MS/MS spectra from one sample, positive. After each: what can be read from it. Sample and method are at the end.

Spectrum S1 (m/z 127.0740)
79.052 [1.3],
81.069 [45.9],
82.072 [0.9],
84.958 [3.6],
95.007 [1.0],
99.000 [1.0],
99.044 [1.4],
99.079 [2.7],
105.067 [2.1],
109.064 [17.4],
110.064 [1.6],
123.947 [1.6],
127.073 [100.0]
C7H11O2+; most likely C7H10O2 as [M+H]+. No structure assigned. (p = 0.95). Observed at 0.6 min.
Candidates for C7H10O2 [M+H]+, with the chance of each: CC1CC(C)C(=O)C1=O: 0.30; 1-Cyclohexene-1-carboxylic acid, O=C(O)C1=CCCCC1: 0.11; 3,4-Dimethyl-1,2-cyclopentanedione, CC1CC(=O)C(=O)C1C: 0.05; 3-Methyl-1,2-cyclohexanedione, CC1CCCC(=O)C1=O: 0.05; 3,3-dimethylcyclopentane-1,2-dione, CC1(C)CCC(=O)C1=O: 0.03; something else: 0.46
Peaks: 127.073 C7H11O2+ (precursor); 109.064 C7H9O+; 99.079 C6H11O+; 81.069 C6H9+

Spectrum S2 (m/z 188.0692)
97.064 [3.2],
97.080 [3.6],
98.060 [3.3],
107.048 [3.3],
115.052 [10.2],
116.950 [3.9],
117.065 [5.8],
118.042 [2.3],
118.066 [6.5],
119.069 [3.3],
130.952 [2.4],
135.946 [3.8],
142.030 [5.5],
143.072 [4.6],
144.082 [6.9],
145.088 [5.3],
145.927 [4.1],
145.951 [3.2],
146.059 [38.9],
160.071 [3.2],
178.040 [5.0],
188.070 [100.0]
Ion formula C11H10NO2+; adduct and structure open. (p = 0.94). Observed at 1.5 min.
Peaks: 188.070 C11H10NO2+ (precursor); 146.059 C9H8NO+; 143.072 C10H9N+•; 115.052 C9H7+; 107.048 C7H7O+

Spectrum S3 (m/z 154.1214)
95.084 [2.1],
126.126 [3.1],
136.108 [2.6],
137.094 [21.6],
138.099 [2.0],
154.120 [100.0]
Ion formula C9H16NO+; adduct and structure open. (p = 1.00). Observed at 1.8 min.
Peaks: 154.120 C9H16NO+ (precursor); 137.094 C9H13O+; 126.126 C8H16N+; 95.084 C7H11+

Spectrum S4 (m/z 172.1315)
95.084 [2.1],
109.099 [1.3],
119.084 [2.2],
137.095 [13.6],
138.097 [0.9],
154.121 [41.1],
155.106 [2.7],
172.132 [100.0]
C9H17NO2, seen as [M+H]+. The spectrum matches gabapentin, NCC1(CC(=O)O)CCCCC1 (MSI level 2). Observed at 1.8 min.
Peaks: 172.132 C9H18NO2+ (precursor); 155.106 C9H15O2+; 154.121 C9H16NO+; 137.095 C9H13O+; 119.084 C9H11+; 109.099 C8H13+; 95.084 C7H11+

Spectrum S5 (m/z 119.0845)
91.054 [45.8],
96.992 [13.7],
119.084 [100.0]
Ion formula C9H11+; adduct and structure open. (p = 0.91). Observed at 1.9 min.
Peaks: 119.084 C9H11+ (precursor); 91.054 C7H7+

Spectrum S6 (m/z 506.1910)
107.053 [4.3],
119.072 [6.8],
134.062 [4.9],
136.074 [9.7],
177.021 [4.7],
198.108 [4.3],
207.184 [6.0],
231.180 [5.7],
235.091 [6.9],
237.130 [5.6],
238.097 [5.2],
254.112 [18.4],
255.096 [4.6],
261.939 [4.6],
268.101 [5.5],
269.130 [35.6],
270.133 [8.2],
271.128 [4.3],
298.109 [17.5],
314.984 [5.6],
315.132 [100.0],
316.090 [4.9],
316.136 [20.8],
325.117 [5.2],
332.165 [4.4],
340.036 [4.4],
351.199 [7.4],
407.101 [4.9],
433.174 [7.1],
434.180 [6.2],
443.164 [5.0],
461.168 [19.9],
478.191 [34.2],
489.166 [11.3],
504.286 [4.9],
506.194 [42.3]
C27H28N3O7+; most likely C27H27N3O7 as [M+H]+. No structure assigned. (p = 0.91). Observed at 2.6 min.
Candidates for C27H27N3O7 [M+H]+, with the chance of each: NC1Cc2ccc(O)c(c2)Oc2ccc(cc2)CC(C(=O)O)NC(=O)C(Cc2ccc(O)cc2)NC1=O (in silico): 0.12; NC1Cc2ccc(cc2)Oc2cc(ccc2O)CC(C(=O)O)NC(=O)C(Cc2ccc(O)cc2)NC1=O (in silico): 0.04; something else: 0.84
Peaks: 478.191 C26H28N3O6+; 461.168 C26H25N2O6+; 433.174 C25H25N2O5+; 407.101 C25H15N2O4+; 316.090 C15H14N3O5+; 315.132 C17H19N2O4+; 298.109 C20H14N2O+•; 271.128 C12H19N2O5+; 255.096 C11H15N2O5+; 254.112 C11H16N3O4+; 235.091 C8H15N2O6+; 136.074 C8H10NO+

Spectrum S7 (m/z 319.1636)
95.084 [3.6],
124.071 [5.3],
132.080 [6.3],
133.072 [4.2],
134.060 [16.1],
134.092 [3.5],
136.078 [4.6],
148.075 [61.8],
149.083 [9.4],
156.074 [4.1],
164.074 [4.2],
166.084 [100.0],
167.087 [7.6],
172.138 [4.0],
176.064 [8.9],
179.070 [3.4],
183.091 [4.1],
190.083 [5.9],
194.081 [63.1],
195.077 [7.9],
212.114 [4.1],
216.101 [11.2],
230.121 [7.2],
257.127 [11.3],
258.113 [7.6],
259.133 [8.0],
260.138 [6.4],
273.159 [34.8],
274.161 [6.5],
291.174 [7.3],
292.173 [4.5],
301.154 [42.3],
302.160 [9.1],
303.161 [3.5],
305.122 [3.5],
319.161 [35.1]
C17H23N2O4+; most likely C17H22N2O4 as [M+H]+. No structure assigned. (p = 0.93). Observed at 3.4 min.
Peaks: 319.161 C17H23N2O4+ (precursor); 301.154 C17H21N2O3+; 273.159 C16H21N2O2+; 257.127 C15H17N2O2+; 216.101 C13H14NO2+; 195.077 C14H11O+; 166.084 C9H12NO2+; 148.075 C9H10NO+; 134.060 C8H8NO+; 132.080 C9H10N+

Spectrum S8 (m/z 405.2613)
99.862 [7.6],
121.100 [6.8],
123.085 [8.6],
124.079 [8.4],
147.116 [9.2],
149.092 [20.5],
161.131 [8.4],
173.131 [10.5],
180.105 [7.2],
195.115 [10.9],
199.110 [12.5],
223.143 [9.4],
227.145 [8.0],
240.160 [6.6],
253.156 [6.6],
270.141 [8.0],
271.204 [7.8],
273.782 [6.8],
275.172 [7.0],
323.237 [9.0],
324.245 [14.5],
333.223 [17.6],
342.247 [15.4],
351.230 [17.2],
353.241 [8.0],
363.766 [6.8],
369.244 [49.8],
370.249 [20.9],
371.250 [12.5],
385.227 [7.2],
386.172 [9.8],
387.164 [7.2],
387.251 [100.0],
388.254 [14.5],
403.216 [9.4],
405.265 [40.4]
Ion formula C24H37O5+; adduct and structure open. (p = 0.98). Observed at 4.0 min.
Peaks: 387.251 C24H35O4+; 351.230 C24H31O2+; 271.204 C19H27O+; 199.110 C14H15O+; 195.115 C15H15+; 173.131 C13H17+; 161.131 C12H17+; 147.116 C11H15+; 121.100 C9H13+

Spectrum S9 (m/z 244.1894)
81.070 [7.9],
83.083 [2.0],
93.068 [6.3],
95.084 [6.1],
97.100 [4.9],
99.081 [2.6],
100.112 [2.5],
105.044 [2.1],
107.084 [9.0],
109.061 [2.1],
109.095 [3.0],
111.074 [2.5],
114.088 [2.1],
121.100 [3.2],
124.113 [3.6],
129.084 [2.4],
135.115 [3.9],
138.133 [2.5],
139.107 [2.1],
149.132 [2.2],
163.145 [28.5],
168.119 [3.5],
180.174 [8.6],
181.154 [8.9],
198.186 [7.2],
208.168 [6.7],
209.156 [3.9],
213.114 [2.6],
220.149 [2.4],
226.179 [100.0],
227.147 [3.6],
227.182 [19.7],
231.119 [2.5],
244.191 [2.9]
C13H26NO3+; most likely C13H25NO3 as [M+H]+. No structure assigned. (p = 0.93). Observed at 4.1 min.
Peaks: 244.191 C13H26NO3+ (precursor); 226.179 C13H24NO2+; 208.168 C13H22NO+; 180.174 C12H22N+; 107.084 C8H11+; 97.100 C7H13+; 95.084 C7H11+; 93.068 C7H9+

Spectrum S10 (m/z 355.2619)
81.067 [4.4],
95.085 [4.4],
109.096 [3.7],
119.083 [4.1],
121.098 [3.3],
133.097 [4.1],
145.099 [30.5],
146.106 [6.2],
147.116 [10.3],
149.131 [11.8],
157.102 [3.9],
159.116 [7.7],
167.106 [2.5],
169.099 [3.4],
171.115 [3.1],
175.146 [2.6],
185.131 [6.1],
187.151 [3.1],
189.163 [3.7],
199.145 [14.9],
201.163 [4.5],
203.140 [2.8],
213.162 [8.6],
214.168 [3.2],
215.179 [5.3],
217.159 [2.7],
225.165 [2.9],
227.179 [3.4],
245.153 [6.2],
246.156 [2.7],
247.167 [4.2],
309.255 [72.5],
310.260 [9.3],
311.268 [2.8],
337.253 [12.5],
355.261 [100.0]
Ion formula C24H35O2+; adduct and structure open. Class: Steroids and steroid derivatives. (p = 1.00). Observed at 5.0 min.
Peaks: 355.261 C24H35O2+ (precursor); 309.255 C23H33+; 247.167 C16H23O2+; 213.162 C16H21+; 199.145 C15H19+; 189.163 C14H21+; 185.131 C14H17+; 171.115 C13H15+; 169.099 C13H13+; 159.116 C12H15+; 149.131 C11H17+; 147.116 C11H15+; 145.099 C11H13+; 95.085 C7H11+

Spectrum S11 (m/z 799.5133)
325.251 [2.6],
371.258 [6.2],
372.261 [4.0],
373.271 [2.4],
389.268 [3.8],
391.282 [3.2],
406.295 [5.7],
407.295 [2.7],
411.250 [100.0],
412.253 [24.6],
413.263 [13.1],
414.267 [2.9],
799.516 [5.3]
Ion formula C48H72NaO8+; adduct and structure open. (p = 1.00). Observed at 5.1 min.
Peaks: 411.250 C26H35O4+

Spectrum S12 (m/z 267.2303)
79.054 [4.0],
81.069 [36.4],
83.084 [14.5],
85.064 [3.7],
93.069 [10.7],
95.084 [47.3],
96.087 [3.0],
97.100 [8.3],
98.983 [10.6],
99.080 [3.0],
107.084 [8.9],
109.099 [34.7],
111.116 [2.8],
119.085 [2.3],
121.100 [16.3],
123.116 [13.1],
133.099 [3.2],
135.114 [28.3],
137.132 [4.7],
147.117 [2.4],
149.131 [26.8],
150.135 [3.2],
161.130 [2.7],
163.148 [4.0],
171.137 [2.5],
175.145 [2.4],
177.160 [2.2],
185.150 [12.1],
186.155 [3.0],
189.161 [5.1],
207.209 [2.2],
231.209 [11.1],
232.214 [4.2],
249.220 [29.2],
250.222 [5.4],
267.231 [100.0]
Ion formula C17H31O2+; adduct and structure open. (p = 0.99). Observed at 5.2 min.
Peaks: 267.231 C17H31O2+ (precursor); 249.220 C17H29O+; 231.209 C17H27+; 207.209 C15H27+; 171.137 C10H19O2+; 163.148 C12H19+; 149.131 C11H17+; 137.132 C10H17+; 133.099 C10H13+; 123.116 C9H15+; 121.100 C9H13+; 119.085 C9H11+; 111.116 C8H15+; 109.099 C8H13+; 107.084 C8H11+; 99.080 C6H11O+; 97.100 C7H13+; 95.084 C7H11+; 93.069 C7H9+; 85.064 C5H9O+; 83.084 C6H11+; 81.069 C6H9+; 79.054 C6H7+

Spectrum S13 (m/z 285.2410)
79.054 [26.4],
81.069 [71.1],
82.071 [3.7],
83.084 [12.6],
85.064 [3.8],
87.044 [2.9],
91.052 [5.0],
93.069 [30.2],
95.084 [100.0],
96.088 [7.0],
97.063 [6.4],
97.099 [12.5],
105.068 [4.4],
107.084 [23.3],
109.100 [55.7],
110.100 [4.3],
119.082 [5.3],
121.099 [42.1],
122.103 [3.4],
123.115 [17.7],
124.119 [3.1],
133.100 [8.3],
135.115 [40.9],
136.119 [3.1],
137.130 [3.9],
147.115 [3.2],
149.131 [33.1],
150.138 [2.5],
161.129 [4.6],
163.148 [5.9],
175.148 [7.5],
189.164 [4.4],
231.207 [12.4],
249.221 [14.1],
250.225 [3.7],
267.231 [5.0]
Ion formula C17H33O3+; adduct and structure open. (p = 0.99). Observed at 5.2 min.
Peaks: 267.231 C17H31O2+; 231.207 C17H27+; 149.131 C11H17+; 135.115 C10H15+; 133.100 C10H13+; 123.115 C9H15+; 121.099 C9H13+; 109.100 C8H13+; 107.084 C8H11+; 105.068 C8H9+; 97.099 C7H13+; 97.063 C6H9O+; 95.084 C7H11+; 93.069 C7H9+; 83.084 C6H11+; 81.069 C6H9+; 79.054 C6H7+

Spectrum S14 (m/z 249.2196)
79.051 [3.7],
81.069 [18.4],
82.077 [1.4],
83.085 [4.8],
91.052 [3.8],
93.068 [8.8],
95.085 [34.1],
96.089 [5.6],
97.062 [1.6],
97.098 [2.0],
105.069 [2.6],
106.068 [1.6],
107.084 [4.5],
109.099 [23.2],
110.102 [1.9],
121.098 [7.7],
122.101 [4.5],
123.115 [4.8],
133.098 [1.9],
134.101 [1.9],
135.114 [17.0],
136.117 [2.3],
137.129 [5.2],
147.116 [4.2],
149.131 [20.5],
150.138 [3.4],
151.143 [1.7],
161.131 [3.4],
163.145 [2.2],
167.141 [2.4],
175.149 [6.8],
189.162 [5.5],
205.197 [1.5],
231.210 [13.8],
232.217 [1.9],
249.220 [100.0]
Ion formula C17H29O+; adduct and structure open. (p = 1.00) May be an in-source fragment of S12. Observed at 5.2 min.
Peaks: 249.220 C17H29O+ (precursor); 231.210 C17H27+; 189.162 C14H21+; 167.141 C11H19O+; 161.131 C12H17+; 149.131 C11H17+; 147.116 C11H15+; 123.115 C9H15+; 109.099 C8H13+; 107.084 C8H11+; 105.069 C8H9+; 95.085 C7H11+; 93.068 C7H9+; 83.085 C6H11+; 81.069 C6H9+

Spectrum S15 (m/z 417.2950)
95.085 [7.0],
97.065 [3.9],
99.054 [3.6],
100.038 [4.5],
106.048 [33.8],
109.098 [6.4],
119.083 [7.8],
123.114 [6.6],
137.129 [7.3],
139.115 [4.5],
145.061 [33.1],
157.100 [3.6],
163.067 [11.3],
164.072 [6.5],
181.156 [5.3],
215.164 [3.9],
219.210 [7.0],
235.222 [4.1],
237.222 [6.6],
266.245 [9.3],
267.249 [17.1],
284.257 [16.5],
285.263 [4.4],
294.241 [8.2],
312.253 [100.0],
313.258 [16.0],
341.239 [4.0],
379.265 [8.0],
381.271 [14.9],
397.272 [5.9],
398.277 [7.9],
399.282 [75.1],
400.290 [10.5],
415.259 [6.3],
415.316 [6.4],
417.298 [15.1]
C21H41N2O6+; most likely C21H40N2O6 as [M+H]+. No structure assigned. Class: Carboxylic acids and derivatives. (p = 0.94). Observed at 5.6 min.
Candidates for C21H40N2O6 [M+H]+, with the chance of each: CCCCCCCCCCCCCC(O)CC(=O)NCC(=O)NC(CO)C(=O)O (in silico): 0.20; CC(C)CCCCCCCCCCC(O)CC(=O)NCC(=O)NC(CO)C(=O)O (in silico): 0.04; something else: 0.76
Peaks: 399.282 C21H39N2O5+; 381.271 C21H37N2O4+; 341.239 C18H33N2O4+; 312.253 C18H34NO3+; 294.241 C18H32NO2+; 284.257 C17H34NO2+; 266.245 C17H32NO+; 219.210 C16H27+; 181.156 C12H21O+; 106.048 C3H8NO3+; 100.038 C4H6NO2+; 95.085 C7H11+

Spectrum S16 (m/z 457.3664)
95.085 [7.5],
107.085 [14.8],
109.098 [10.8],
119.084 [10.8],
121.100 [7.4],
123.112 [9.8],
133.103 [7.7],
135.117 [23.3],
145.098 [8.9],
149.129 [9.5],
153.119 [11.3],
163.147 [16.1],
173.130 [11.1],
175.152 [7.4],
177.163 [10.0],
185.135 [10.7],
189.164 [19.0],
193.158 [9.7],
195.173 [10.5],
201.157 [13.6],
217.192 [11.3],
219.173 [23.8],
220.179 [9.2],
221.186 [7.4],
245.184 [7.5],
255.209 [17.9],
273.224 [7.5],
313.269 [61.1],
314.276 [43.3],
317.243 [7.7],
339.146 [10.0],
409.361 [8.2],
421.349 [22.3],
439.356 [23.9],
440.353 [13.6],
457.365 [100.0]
Ion formula C30H49O3+; adduct and structure open. (p = 0.99). Observed at 5.7 min.
Peaks: 457.365 C30H49O3+ (precursor); 317.243 C21H33O2+; 313.269 C19H37O3+; 255.209 C19H27+; 221.186 C15H25O+; 219.173 C15H23O+; 217.192 C16H25+; 195.173 C13H23O+; 193.158 C13H21O+; 177.163 C13H21+; 173.130 C13H17+; 163.147 C12H19+; 135.117 C10H15+; 121.100 C9H13+; 119.084 C9H11+; 107.085 C8H11+; 95.085 C7H11+

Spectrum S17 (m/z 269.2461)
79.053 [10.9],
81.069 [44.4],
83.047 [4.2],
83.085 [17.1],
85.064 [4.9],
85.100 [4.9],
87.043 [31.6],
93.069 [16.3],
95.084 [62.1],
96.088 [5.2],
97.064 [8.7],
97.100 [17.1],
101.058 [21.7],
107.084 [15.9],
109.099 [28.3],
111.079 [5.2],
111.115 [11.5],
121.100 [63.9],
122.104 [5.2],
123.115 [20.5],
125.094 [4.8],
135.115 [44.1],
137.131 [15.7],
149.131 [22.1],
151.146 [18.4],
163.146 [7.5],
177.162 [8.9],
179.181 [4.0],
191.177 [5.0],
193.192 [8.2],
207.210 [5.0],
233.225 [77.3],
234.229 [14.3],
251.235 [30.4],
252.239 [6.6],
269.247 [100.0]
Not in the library, but it fragments like Lactobacillic acid (CCCCCCC1CC1CCCCCCCCCC(=O)O) offset by -28.0313 = -C2H4. Ion C17H33O2+, neutral C17H32O2. The formula is firmer than the structure. Observed at 5.8 min.
Peaks: 269.247 C17H33O2+ (precursor); 251.235 C17H31O+; 233.225 C17H29+; 191.177 C14H23+; 151.146 C11H19+; 137.131 C10H17+; 135.115 C10H15+; 125.094 C8H13O+; 123.115 C9H15+; 121.100 C9H13+; 111.115 C8H15+; 111.079 C7H11O+; 109.099 C8H13+; 107.084 C8H11+; 101.058 C5H9O2+; 97.100 C7H13+; 97.064 C6H9O+; 95.084 C7H11+; 93.069 C7H9+; 87.043 C4H7O2+; 85.100 C6H13+; 85.064 C5H9O+; 83.085 C6H11+; 83.047 C5H7O+; 81.069 C6H9+; 79.053 C6H7+

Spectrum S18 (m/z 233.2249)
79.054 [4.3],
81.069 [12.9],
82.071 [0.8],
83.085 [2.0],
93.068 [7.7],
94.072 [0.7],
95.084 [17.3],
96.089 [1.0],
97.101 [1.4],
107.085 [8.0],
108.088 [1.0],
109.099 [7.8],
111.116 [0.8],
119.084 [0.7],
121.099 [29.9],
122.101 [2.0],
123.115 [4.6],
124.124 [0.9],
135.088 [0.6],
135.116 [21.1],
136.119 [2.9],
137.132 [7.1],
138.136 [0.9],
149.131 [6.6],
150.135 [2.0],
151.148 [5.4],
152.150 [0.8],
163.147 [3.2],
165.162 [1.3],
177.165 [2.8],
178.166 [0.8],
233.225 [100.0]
Ion formula C17H29+; adduct and structure open. (p = 1.00). Observed at 5.8 min.
Candidates for C17H30O [M+H-H2O]+, with the chance of each: heptadeca-7,9,12-trien-6-ol, CCCCC=CCC=CC=CC(O)CCCCC: 0.08; C=CCCCCCC(O)C=CC=CCCCCC (in silico): 0.04; something else: 0.88
Peaks: 233.225 C17H29+ (precursor); 165.162 C12H21+; 163.147 C12H19+; 149.131 C11H17+; 137.132 C10H17+; 135.116 C10H15+; 123.115 C9H15+; 121.099 C9H13+; 107.085 C8H11+; 97.101 C7H13+; 95.084 C7H11+; 93.068 C7H9+; 83.085 C6H11+; 81.069 C6H9+; 79.054 C6H7+

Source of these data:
Organism: Homo sapiens
MS platform: maXis impact HD
Study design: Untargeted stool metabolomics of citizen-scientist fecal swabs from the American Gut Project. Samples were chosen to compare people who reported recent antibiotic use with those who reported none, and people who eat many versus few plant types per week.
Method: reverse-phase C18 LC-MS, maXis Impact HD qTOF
Material: stool (fecal swab)
Extract: 90% ethanol-water
Project: American Gut Phase 1 - Metabolomics
Repository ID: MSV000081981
